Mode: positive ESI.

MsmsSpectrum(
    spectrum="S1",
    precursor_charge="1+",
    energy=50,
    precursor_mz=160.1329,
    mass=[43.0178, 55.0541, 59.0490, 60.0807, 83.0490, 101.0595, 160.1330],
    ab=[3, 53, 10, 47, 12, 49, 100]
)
Composition C8H18NO2+; not identified further. Confidence 1.00. Elutes at 4.0 min.
Peaks: 160.1330 = precursor; 101.0595 = C5H9O2+; 83.0490 = C5H7O+; 60.0807 = C3H10N+; 59.0490 = C3H7O+; 55.0541 = C4H7+; 43.0178 = C2H3O+

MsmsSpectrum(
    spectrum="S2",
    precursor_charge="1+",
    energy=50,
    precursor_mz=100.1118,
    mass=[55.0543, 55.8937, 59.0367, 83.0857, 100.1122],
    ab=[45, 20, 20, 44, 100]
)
Composition C6H14N+; not identified further. Confidence 1.00. Elutes at 4.0 min.
Peaks: 100.1122 = precursor; 83.0857 = C6H11+; 55.0543 = C4H7+

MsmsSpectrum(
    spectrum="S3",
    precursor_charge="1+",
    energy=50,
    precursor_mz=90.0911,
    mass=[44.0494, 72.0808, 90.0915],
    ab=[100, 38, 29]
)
Likely formula C4H11NO ([M+H]+, ion C4H12NO+). Likely class: Organonitrogen compounds. Confidence 0.99. Elutes at 4.0 min.
Peaks: 90.0915 = precursor; 72.0808 = C4H10N+; 44.0494 = C2H6N+
Ranked candidates for C4H11NO [M+H]+: 0.38 Dimethylethanolamine, CN(C)CCO; 0.12 2-(ethylamino)ethanol, CCNCCO; 0.04 3-(methylamino)propan-1-ol, CNCCCO; 0.46 none of these

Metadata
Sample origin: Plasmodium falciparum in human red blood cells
Acquired on: Thermo Orbitrap Exploris 240
Strain: PfD7-GFP
Treatment: vehicle (DMSO)
Time: 12 h
Material: red blood cells
Health: infected
Sample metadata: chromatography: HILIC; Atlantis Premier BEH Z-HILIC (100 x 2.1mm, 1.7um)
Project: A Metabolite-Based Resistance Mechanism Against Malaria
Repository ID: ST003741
